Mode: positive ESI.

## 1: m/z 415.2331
++++, over 70%: 125.0963 [C8H13O+]
+++, 30 to 70%: 97.1012 [C7H13+]	189.1120 [C9H17O4+]
++, 10 to 30%: 227.1278 [C12H19O4+ loss of C9H16O4]	107.0856 [C8H11+]	55.0547 [C4H7+]	83.0856 [C6H11+]	415.2316 [C21H35O8+ (precursor)]	216.1050	230.1215	171.1011 [C9H15O3+]	79.0544 [C6H7+]	81.0700 [C6H9+]
+, up to 10%: 129.0547 [C6H9O3+]	67.0545 [C5H7+]	126.0996	57.0703 [C4H9+]	135.0809 [C9H11O+]	93.0699 [C7H9+]	121.1010 [C9H13+]	153.0909 [C9H13O2+]	51.9940
The ion is C21H35O8+. Confidence 0.94. Elutes at 241 s.

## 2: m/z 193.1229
++++, over 70%: 135.1170 [C10H15+ loss of C2H2O2]
+++, 30 to 70%: 170.9731	133.1015 [C10H13+ loss of C2H4O2]	175.1484	107.0856 [C8H11+ loss of C4H6O2]	135.0443 [C8H7O2+ loss of C4H10]
++, 10 to 30%: 147.1169 [C11H15+ loss of CH2O2]	119.0856 [C9H11+ loss of C3H6O2]	93.0699 [C7H9+ loss of C5H8O2]	175.1119 [C12H15O+ loss of H2O]	141.9706	128.0194	58.0655	59.0495 [C3H7O+ loss of C9H10O]	130.0170	193.1228 [C12H17O2+ (precursor)]	137.0965 [C9H13O+ loss of C3H4O]	89.0597	81.0700 [C6H9+ loss of C6H8O2]	142.9781	129.0200	136.1207
The ion is C12H17O2+. Confidence 0.92. Elutes at 220 s.

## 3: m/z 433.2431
++++, over 70%: 227.1277 [C12H19O4+]
+++, 30 to 70%: 125.0962 [C8H13O+]	97.1012 [C7H13+]	189.1122 [C9H17O4+]	245.1383 [C12H21O5+ loss of C9H16O4]	415.2325 [C21H35O8+ loss of H2O]
++, 10 to 30%: 171.1014 [C9H15O3+]	287.1390	107.0856 [C8H11+]	83.0856 [C6H11+]	305.1494	397.2216 [C21H33O7+ loss of 2 H2O]	228.1309	55.0547 [C4H7+]
+, up to 10%: 416.2370	109.1012 [C8H13+]	153.0908 [C9H13O2+]	67.0545 [C5H7+]	274.1433	245.1276	81.0701 [C6H9+]	90.9766
Tentative composition C21H37O9+. Elutes at 243 s.

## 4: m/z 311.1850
++++, over 70%: 237.1119 [C13H17O4+ loss of C4H10O]	209.1176 [C12H17O3+ loss of C5H10O2]
++, 10 to 30%: 255.1227 [C13H19O5+ loss of C4H8]	210.1207	293.2109	109.1013 [C8H13+]	107.0856 [C8H11+]	121.1012 [C9H13+ loss of C8H14O5]	311.1849 [C17H27O5+ (precursor)]	127.1120 [C8H15O+ loss of C9H12O4]	95.0855 [C7H11+]	81.0700 [C6H9+]	177.1278 [C12H17O+ loss of C5H10O4]
+, up to 10%: 123.0419	83.0856 [C6H11+]	57.0703 [C4H9+]	293.1750 [C17H25O4+ loss of H2O]	181.0495 [C9H9O4+ loss of C8H18O]	238.1156	71.0857 [C5H11+]	71.0493 [C4H7O+]	107.9669
Tentative composition C17H27O5+. Confidence 0.89. Elutes at 275 s.

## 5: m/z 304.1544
++++, over 70%: 269.1172 [C17H17O3+ loss of H2O + NH3]
+++, 30 to 70%: 90.9766	180.1019 [C10H14NO2+ loss of C7H8O2]	251.1068 [C17H15O2+ loss of 2 H2O + NH3]
++, 10 to 30%: 175.0757 [C11H11O2+ loss of C6H11NO2]	270.1208	81.0336 [C5H5O+]
+, up to 10%: 97.0648 [C6H9O+]	181.1053	251.2006	252.1098	165.1273 [C11H17O+ loss of C6H5NO3]	91.8888	113.0598 [C6H9O2+ loss of C11H13NO2]	269.2113	95.0856 [C7H11+]	304.1524 [C17H22NO4+ (precursor)]	176.0788	124.0761	123.0809 [C8H11O+ loss of C9H11NO3]	223.1693	69.0703 [C5H9+]
The ion is C17H22NO4+. Confidence 0.96. Elutes at 222 s.

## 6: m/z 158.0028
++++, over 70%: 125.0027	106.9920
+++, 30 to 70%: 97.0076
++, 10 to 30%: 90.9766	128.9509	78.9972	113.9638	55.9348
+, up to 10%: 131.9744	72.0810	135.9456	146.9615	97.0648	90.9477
Not annotated. Elutes at 229 s.

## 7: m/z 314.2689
++++, over 70%: 172.1332 [C9H18NO2+ loss of C9H18O]	314.2690 [C18H36NO3+ (precursor)]
+++, 30 to 70%: 154.1228 [C9H16NO+ loss of C9H20O2]	142.1593 [C9H20N+ loss of C9H16O3]	296.2577 [C18H34NO2+ loss of H2O]	95.0855 [C7H11+]	81.0700 [C6H9+]
++, 10 to 30%: 149.0598	109.1013 [C8H13+]	67.0546 [C5H7+]	278.2479 [C18H32NO+ loss of 2 H2O]	97.1013 [C7H13+]	69.0701 [C5H9+]	93.0698 [C7H9+]	127.0758 [C7H11O2+ loss of C11H25NO]	279.2318 [C18H31O2+ loss of H2O + NH3]	123.0808 [C8H11O+ loss of C10H25NO2]	282.1125	137.0961 [C9H13O+ loss of C9H23NO2]	64.9778	57.0703 [C4H9+]
+, up to 10%: 121.1014 [C9H13+ loss of C9H23NO3]
The ion is C18H36NO3+. Confidence 0.99. Elutes at 238 s.

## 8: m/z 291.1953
++++, over 70%: 273.1845 [C18H25O2+ loss of H2O]	57.0339 [C3H5O+]
+++, 30 to 70%: 217.1585 [C15H21O+ loss of C3H6O2]	147.0806 [C10H11O+ loss of C8H16O2]	109.0649 [C7H9O+ loss of C11H18O2]	145.1013 [C11H13+ loss of C7H14O3]	135.0805 [C9H11O+ loss of C9H16O2]	91.0542 [C7H7+]	131.0858 [C10H11+ loss of C8H16O3]	119.0856 [C9H11+ loss of C9H16O3]	81.0700 [C6H9+]	117.0699 [C9H9+ loss of C9H18O3]	242.2476	157.1012 [C12H13+ loss of C6H14O3]	291.1949 [C18H27O3+ (precursor)]	79.0543 [C6H7+]	67.0545 [C5H7+]	93.0699 [C7H9+ loss of C11H18O3]	105.0699 [C8H9+ loss of C10H18O3]	95.0855 [C7H11+ loss of C11H16O3]
++, 10 to 30%: 107.0856 [C8H11+ loss of C10H16O3]	161.0962 [C11H13O+ loss of C7H14O2]
The ion is C18H27O3+. Confidence 1.00. Elutes at 258 s.

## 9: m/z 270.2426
++++, over 70%: 252.2320 [C16H30NO+ loss of H2O]
++, 10 to 30%: 195.1381	95.0854 [C7H11+ loss of C9H21NO2]	253.2354	109.1013 [C8H13+ loss of C8H19NO2]	81.0700 [C6H9+ loss of C10H23NO2]	255.1585	93.0699 [C7H9+ loss of C9H23NO2]	135.0031	67.0546 [C5H7+]	107.0856 [C8H11+ loss of C8H21NO2]	55.0547 [C4H7+]	222.2216 [C15H28N+ loss of CH4O2]	201.0550
+, up to 10%: 119.0857 [C9H11+ loss of C7H21NO2]	83.0856 [C6H11+ loss of C10H21NO2]	248.9004	121.1013 [C9H13+ loss of C7H19NO2]	69.0701 [C5H9+]	59.0496 [C3H7O+]	111.0805 [C7H11O+ loss of C9H21NO]	133.1015 [C10H13+ loss of C6H19NO2]
Likely formula C16H31NO2 ([M+H]+, ion C16H32NO2+). Confidence 0.70. Elutes at 254 s.

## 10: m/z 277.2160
++++, over 70%: 93.0699 [C7H9+ loss of C11H20O2]	135.1171 [C10H15+ loss of C8H14O2]
+++, 30 to 70%: 79.0544 [C6H7+ loss of C12H22O2]	80.9480	121.1015 [C9H13+ loss of C9H16O2]	107.0856 [C8H11+ loss of C10H18O2]	277.2162 [C18H29O2+ (precursor)]	89.0598	95.0854 [C7H11+ loss of C11H18O2]	81.0700 [C6H9+ loss of C12H20O2]	64.9778	90.9767
++, 10 to 30%: 109.1013 [C8H13+ loss of C10H16O2]	149.1327 [C11H17+ loss of C7H12O2]	57.0704 [C4H9+]	69.0702 [C5H9+]	67.0546 [C5H7+]	83.0856 [C6H11+ loss of C12H18O2]	149.0232	55.0547 [C4H7+]	71.0858 [C5H11+]	133.1015 [C10H13+ loss of C8H16O2]
The ion is C18H29O2+. Likely class: Fatty Acyls. Confidence 1.00. Elutes at 306 s.

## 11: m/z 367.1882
++++, over 70%: 180.9897 [C4H6O6P+ loss of C12H26O]
++, 10 to 30%: 152.9947 [C3H6O5P+]	162.9790 [C4H4O5P+]
+, up to 10%: 237.0520 [C8H14O6P+ loss of C8H18O]	134.9846 [C3H4O4P+]	181.9934	255.0625 [C8H16O7P+ loss of C8H16]
Likely formula C16H31O7P ([M+H]+, ion C16H32O7P+). Likely class: Organic phosphonic acids and derivatives. Confidence 0.94. Elutes at 287 s.
Candidates for C16H31O7P [M+H]+, with the chance of each: CCCCOC(=O)CC(C(=O)O)P(=O)(OCCCC)OCCCC (in silico) (7%); CCCCOC(=O)CC(C(=O)OCCCC)P(=O)(OCC)OCC (in silico) (5%); none of these (88%)

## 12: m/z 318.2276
++++, over 70%: 237.1847 [C15H25O2+ loss of CH7NO3]
+++, 30 to 70%: 201.1640 [C15H21+ loss of CH11NO5]	219.1742 [C15H23O+ loss of CH9NO4]	81.0699 [C6H9+]	265.1799 [C16H25O3+ loss of 2 H2O + NH3]	95.0856 [C7H11+]	109.1013 [C8H13+]
++, 10 to 30%: 283.1896 [C16H27O4+ loss of H2O + NH3]	67.0545 [C5H7+]	121.1012 [C9H13+ loss of C7H19NO5]	238.1882	135.1169 [C10H15+ loss of C6H17NO5]	97.1011 [C7H13+]	123.1168 [C9H15+ loss of C7H17NO5]	202.1673	153.0909 [C9H13O2+ loss of C7H19NO3]	139.0756 [C8H11O2+ loss of C8H21NO3]	137.0962 [C9H13O+ loss of C7H19NO4]	97.0648 [C6H9O+]
+, up to 10%: 101.0598 [C5H9O2+]	123.0808 [C8H11O+ loss of C8H21NO4]	83.0856 [C6H11+]
Likely formula C16H28O5 ([M+NH4]+, ion C16H32NO5+). Confidence 0.97. Elutes at 243 s.

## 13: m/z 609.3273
++++, over 70%: 301.1545 [C17H21N2O3+]
+++, 30 to 70%: 180.1020 [C10H14NO2+]
++, 10 to 30%: 302.1579	168.1019 [C9H14NO2+]	305.1494 [C16H21N2O4+]	287.1388 [C16H19N2O3+]	293.1857 [C16H25N2O3+]
+, up to 10%: 166.0862 [C9H12NO2+]	150.0914 [C9H12NO+]	181.1053	306.1531	275.1755 [C16H23N2O2+]	273.1599 [C16H21N2O2+]
The ion is C33H45N4O7+. Likely class: Tetrapyrroles and derivatives. Confidence 0.97. Elutes at 238 s.

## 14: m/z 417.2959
++++, over 70%: 145.0609 [C5H9N2O3+]
+++, 30 to 70%: 106.0499 [C3H8NO3+]
++, 10 to 30%: 119.0857 [C9H11+]	312.2531 [C18H34NO3+ loss of C3H7NO3]	90.9766	60.0448 [C2H6NO+]	399.2846 [C21H39N2O5+ loss of H2O]	116.0343 [C4H6NO3+]	237.2216 [C16H29O+ loss of C5H12N2O5]	381.2759 [C21H37N2O4+ loss of 2 H2O]
+, up to 10%: 120.0888	266.2480 [C17H32NO+ loss of C4H9NO5]	71.0857 [C5H11+]	121.1016 [C9H13+]	393.3840	386.9351	146.0645	95.0855 [C7H11+]	220.9341	97.0650 [C6H9O+]	154.0329	173.0600 [C11H9O2+]
Likely formula C21H40N2O6 ([M+H]+, ion C21H41N2O6+). Confidence 0.94. Elutes at 310 s.
Candidates for C21H40N2O6 [M+H]+, with the chance of each: CCCCCCCCCCCCCC(O)CC(=O)NCC(=O)NC(CO)C(=O)O (in silico) (13%); CC(C)CCCCCCCCCCC(O)CC(=O)NCC(=O)NC(CO)C(=O)O (in silico) (5%); none of these (82%)

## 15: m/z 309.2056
++++, over 70%: 113.0597 [C6H9O2+ loss of C12H20O2]
+++, 30 to 70%: 291.1951 [C18H27O3+ loss of H2O]	109.0649 [C7H9O+]	135.0805 [C9H11O+ loss of C9H18O3]	85.0648 [C5H9O+]
++, 10 to 30%: 95.0491 [C6H7O+]	273.1850 [C18H25O2+ loss of 2 H2O]	309.2037 [C18H29O4+ (precursor)]	293.2108	81.0699 [C6H9+]	93.0699 [C7H9+]	131.0857 [C10H11+ loss of C8H18O4]	67.0545 [C5H7+]	57.0339 [C3H5O+]	99.0441 [C5H7O2+]	107.0855 [C8H11+]	275.1995	91.8876	95.0853 [C7H11+]	105.0697 [C8H9+]	91.8901
+, up to 10%: 123.0805 [C8H11O+ loss of C10H18O3]
The ion is C18H29O4+. Confidence 0.97. Elutes at 264 s.

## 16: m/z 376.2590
++++, over 70%: 376.2592 [C21H34N3O3+ (precursor)]
++, 10 to 30%: 302.1861 [C17H24N3O2+ loss of C4H10O]	57.0703 [C4H9+]
+, up to 10%: 293.1859 [C16H25N2O3+ loss of C5H9N]	209.1286 [C11H17N2O2+ loss of C10H17NO]	292.2020 [C16H26N3O2+ loss of C5H8O]	303.1895	275.1748 [C16H23N2O2+ loss of C5H11NO]	358.2488 [C21H32N3O2+ loss of H2O]	294.1892	218.1285 [C12H16N3O+ loss of C9H18O2]	210.1124 [C11H16NO3+ loss of C10H18N2]	126.0552 [C6H8NO2+]	210.1320	219.1127 [C12H15N2O2+ loss of C9H19NO]	276.1786	125.0711 [C6H9N2O+]
The ion is C21H34N3O3+. Likely class: Benzene and substituted derivatives. Confidence 0.93. Elutes at 279 s.

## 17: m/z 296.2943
++++, over 70%: 296.2948 [C19H38NO+ (precursor)]
+++, 30 to 70%: 97.1012 [C7H13+ loss of C12H25NO]	69.0702 [C5H9+]	83.0856 [C6H11+]	57.0703 [C4H9+]
++, 10 to 30%: 90.9768	81.0701 [C6H9+]	60.0449 [C2H6NO+]	85.1014 [C6H13+]	279.2324	82.9451	55.0548 [C4H7+]	111.1169 [C8H15+ loss of C11H23NO]	95.0856 [C7H11+]	135.1170 [C10H15+ loss of C9H23NO]	67.0546 [C5H7+]	80.9480	109.1013 [C8H13+ loss of C11H25NO]	254.2843 [C17H36N+ loss of C2H2O]	232.9270	93.0700 [C7H9+]	121.1014 [C9H13+ loss of C10H25NO]
The ion is C19H38NO+. Confidence 0.98. Elutes at 300 s.

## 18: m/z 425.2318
++++, over 70%: 95.0491 [C6H7O+]
+, up to 10%: 67.0546 [C5H7+]	407.2218 [C26H31O4+ loss of H2O]	96.0524	119.0858 [C9H11+]	365.2109 [C24H29O3+ loss of C2H4O2]
The ion is C26H33O5+. Confidence 0.99. Elutes at 233 s.

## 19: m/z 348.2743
++++, over 70%: 295.2268 [C18H31O3+ loss of 2 H2O + NH3]
+++, 30 to 70%: 277.2162 [C18H29O2+ loss of H9NO3]	149.0597 [C9H9O2+ loss of C9H29NO3]	165.0548
++, 10 to 30%: 113.0961 [C7H13O+]	296.2305	139.1121 [C9H15O+]	95.0856 [C7H11+]	121.1014 [C9H13+]	203.1284 [C10H19O4+ loss of C8H19NO]	185.1172 [C10H17O3+ loss of C8H21NO2]	278.2203	125.0964 [C8H13O+]	69.0702 [C5H9+]	81.0700 [C6H9+]	291.1174	167.1064 [C10H15O2+ loss of C8H23NO3]	189.1125 [C9H17O4+ loss of C9H21NO]	107.0857 [C8H11+]
+, up to 10%: 93.0699 [C7H9+]	151.0967 [C6H15O4+ loss of C12H23NO]	313.2354
Likely formula C18H34O5 ([M+NH4]+, ion C18H38NO5+). Confidence 0.96. Elutes at 267 s.

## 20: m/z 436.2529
++++, over 70%: 144.0445
+++, 30 to 70%: 245.1382 [C12H21O5+ loss of C8H17NO4]	231.1225 [C11H19O5+]	227.1277 [C12H19O4+]	213.1123 [C11H17O4+]	125.0962 [C8H13O+]	189.1123 [C9H17O4+]
++, 10 to 30%: 175.0966 [C8H15O4+]	401.2162 [C20H33O8+ loss of H2O + NH3]	97.1012 [C7H13+]	83.0856 [C6H11+]	111.0805 [C7H11O+]	157.0859 [C8H13O3+]	130.0654	171.1016 [C9H15O3+]	145.0477
+, up to 10%: 107.0856 [C8H11+]	402.2205	228.1311	150.0915 [C9H12NO+]	383.2061 [C20H31O7+ loss of 2 H2O + NH3]	232.1258
The ion is C20H38NO9+. Likely class: Glycerolipids. Confidence 0.98. Elutes at 228 s.

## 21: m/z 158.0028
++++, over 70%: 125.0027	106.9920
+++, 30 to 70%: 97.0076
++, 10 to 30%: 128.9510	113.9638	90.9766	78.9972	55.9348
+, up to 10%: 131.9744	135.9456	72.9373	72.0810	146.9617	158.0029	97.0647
No confident match or formula. Elutes at 217 s.

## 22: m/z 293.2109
++++, over 70%: 219.1743 [C15H23O+ loss of C3H6O2]	90.9766
+++, 30 to 70%: 158.9640
++, 10 to 30%: 220.1776	131.0857 [C10H11+ loss of C8H18O3]	93.0699 [C7H9+]	275.2006 [C18H27O2+ loss of H2O]	57.0340 [C3H5O+]	293.2108 [C18H29O3+ (precursor)]	119.0857 [C9H11+ loss of C9H18O3]	95.0855 [C7H11+ loss of C11H18O3]	105.0700 [C8H9+ loss of C10H20O3]
+, up to 10%: 81.0700 [C6H9+]	145.1013 [C11H13+ loss of C7H16O3]	80.9479	121.1015 [C9H13+ loss of C9H16O3]	91.0542 [C7H7+]	107.0857 [C8H11+ loss of C10H18O3]	133.1012 [C10H13+ loss of C8H16O3]	67.0545 [C5H7+]	79.0547 [C6H7+]	117.0704 [C9H9+ loss of C9H20O3]
The ion is C18H29O3+. Confidence 0.99. Elutes at 316 s.

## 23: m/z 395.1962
++++, over 70%: 289.1545 [C16H21N2O3+ loss of C7H6O]
+++, 30 to 70%: 107.0491 [C7H7O+]
++, 10 to 30%: 229.1333 [C14H17N2O+ loss of C9H10O3]	290.1581
+, up to 10%: 395.1957 [C23H27N2O4+ (precursor)]	95.0854 [C7H11+]	125.0961 [C8H13O+]	123.0419	230.1365	85.0650 [C5H9O+]	127.1125 [C8H15O+]	155.1069 [C9H15O2+]	209.1548	109.1013 [C8H13+]	97.0645 [C6H9O+]	123.0807 [C8H11O+]
Likely formula C23H26N2O4 ([M+H]+, ion C23H27N2O4+). Confidence 0.94. Elutes at 248 s.

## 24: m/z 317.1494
++++, over 70%: 229.1334 [C14H17N2O+ loss of C3H4O3]
+++, 30 to 70%: 289.1544 [C16H21N2O3+ loss of CO]	257.1283 [C15H17N2O2+ loss of C2H4O2]	271.1441 [C16H19N2O2+ loss of CH2O2]	299.1388 [C17H19N2O3+ loss of H2O]
++, 10 to 30%: 230.1371	201.0551 [C12H9O3+ loss of C5H12N2O]	317.1495 [C17H21N2O4+ (precursor)]	255.1492 [C16H19N2O+ loss of CH2O3]
+, up to 10%: 152.0709 [C8H10NO2+ loss of C9H11NO2]	258.1321	272.1473	290.1576	300.1425	243.1494 [C15H19N2O+ loss of C2H2O3]	256.1523	174.0915 [C11H12NO+ loss of C6H9NO3]
Likely formula C17H20N2O4 ([M+H]+, ion C17H21N2O4+). Likely class: Tetrapyrroles and derivatives. Confidence 0.83. Elutes at 228 s.
Candidates for C17H20N2O4 [M+H]+, with the chance of each: CCC1=C(C)C(=O)NC1=Cc1[nH]c(C=O)c(CCC(=O)O)c1C (in silico) (11%); CCC1=C(C)C(=Cc2[nH]c(C=O)c(CCC(=O)O)c2C)NC1=O (in silico) (5%); none of these (84%)

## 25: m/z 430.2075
++++, over 70%: 149.0598 [C9H9O2+]
+++, 30 to 70%: 89.0597 [C4H9O2+]
++, 10 to 30%: 90.9767	115.0392 [C5H7O3+]	158.9639	193.0865 [C11H13O3+]	226.9517	150.0631
+, up to 10%: 105.0337 [C7H5O+]	203.0915 [C9H15O5+]	113.0598 [C6H9O2+]	93.0700 [C7H9+]	95.0855 [C7H11+]	107.0855 [C8H11+]	91.8877	121.1014 [C9H13+]	123.0808 [C8H11O+]
Likely formula C20H28O9 ([M+NH4]+, ion C20H32NO9+). Confidence 0.92. Elutes at 241 s.
Candidates for C20H28O9 [M+NH4]+, with the chance of each: O=C(CCCC(=O)OCCOCCOC(=O)c1ccccc1)OCCOCCO (in silico) (12%); none of these (88%)

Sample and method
Species: Homo sapiens
Mass spectrometer: Q Exactive
Preparation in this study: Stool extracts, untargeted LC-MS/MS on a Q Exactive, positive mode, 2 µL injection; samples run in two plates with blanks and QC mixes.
Method: positive mode, Q Exactive
Material: stool
Clinical group: schizophrenia
Title: Schizophrenia and aging study
Keywords: Metabolomics, Stool, LC/MS
MassIVE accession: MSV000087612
